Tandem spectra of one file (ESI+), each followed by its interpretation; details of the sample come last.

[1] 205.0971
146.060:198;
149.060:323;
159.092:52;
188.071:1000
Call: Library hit: Tryptophan; C11H12N2O2; [M+H]+; NC(Cc1c[nH]c2ccccc12)C(=O)O. Alternative with the same formula: O=C(O)CNCc1c[nH]c2ccccc12. Class: Organoheterocyclic compounds / Indoles and derivatives. Observed at 236 s.
Assigned peaks: 188.071 C11H10NO2+ loss of NH3; 159.092 C10H11N2+ loss of CH2O2; 146.060 C9H8NO+ loss of C2H5NO

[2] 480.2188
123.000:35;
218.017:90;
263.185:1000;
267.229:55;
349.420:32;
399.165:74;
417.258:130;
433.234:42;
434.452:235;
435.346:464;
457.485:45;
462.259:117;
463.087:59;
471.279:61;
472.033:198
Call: Unknown. Observed at 181 s.

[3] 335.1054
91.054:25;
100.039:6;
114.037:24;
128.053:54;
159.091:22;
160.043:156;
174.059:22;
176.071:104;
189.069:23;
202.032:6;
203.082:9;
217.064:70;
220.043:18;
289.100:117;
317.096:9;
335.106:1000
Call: Level 3: C16H18N2O4S | [M+H]+ | Penicillin G or isomer | N(=C(O)Cc1ccccc1)C1C(=O)N2C1SC(C)(C)C2C(=O)O. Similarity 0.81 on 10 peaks. Observed at 171 s.
Assigned peaks: 335.106 precursor; 317.096 C16H17N2O3S+ loss of H2O; 289.100 C15H17N2O2S+ loss of CH2O2; 220.043 C11H10NO2S+ loss of C5H9NO2; 217.064 C8H13N2O3S+ loss of C8H6O; 203.082 C11H11N2O2+ loss of C5H8O2S; 176.071 C10H10NO2+ loss of C6H9NO2S; 174.059 C7H12NO2S+ loss of C9H7NO2; 160.043 C6H10NO2S+ loss of C10H9NO2; 128.053 C6H10NS+; 114.037 C5H8NS+; 100.039 C4H6NO2+; 91.054 C7H7+

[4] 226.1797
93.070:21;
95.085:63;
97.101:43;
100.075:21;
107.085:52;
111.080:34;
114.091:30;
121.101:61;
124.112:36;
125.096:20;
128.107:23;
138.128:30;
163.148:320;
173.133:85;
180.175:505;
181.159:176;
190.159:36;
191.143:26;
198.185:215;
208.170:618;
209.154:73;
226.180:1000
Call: Ion formula C13H24NO2+; adduct and structure open. (p = 0.99). Observed at 195 s.
Assigned peaks: 226.180 precursor; 209.154 C13H21O2+ loss of NH3; 208.170 C13H22NO+ loss of H2O; 198.185 C12H24NO+ loss of CO; 191.143 C13H19O+ loss of H2O + NH3; 190.159 C13H20N+ loss of 2 H2O; 181.159 C12H21O+ loss of CH3NO; 180.175 C12H22N+ loss of CH2O2; 173.133 C13H17+ loss of 2 H2O + NH3; 163.148 C12H19+ loss of CH5NO2; 138.128 C9H16N+ loss of C4H8O2; 124.112 C8H14N+ loss of C5H10O2; 121.101 C9H13+ loss of C4H11NO2; 114.091 C6H12NO+ loss of C7H12O; 111.080 C7H11O+ loss of C6H13NO; 107.085 C8H11+ loss of C5H13NO2; 97.101 C7H13+ loss of C6H11NO2; 95.085 C7H11+ loss of C6H13NO2

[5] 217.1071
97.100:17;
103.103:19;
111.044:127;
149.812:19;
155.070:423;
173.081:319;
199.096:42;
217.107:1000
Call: Best formula C10H16O5 as [M+H]+; not identified further. Observed at 144 s.
Assigned peaks: 217.107 precursor; 199.096 C10H15O4+ loss of H2O; 173.081 C8H13O4+ loss of C2H4O; 155.070 C8H11O3+ loss of C2H6O2; 111.044 C6H7O2+ loss of C4H10O3

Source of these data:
Organism: Homo sapiens
MS platform: LTQ Orbitrap Velos
Treatment: mock infection
Material: Calu-3 2B4 cells
Method: lipidomics, positive mode
Time: 24 hours
Study: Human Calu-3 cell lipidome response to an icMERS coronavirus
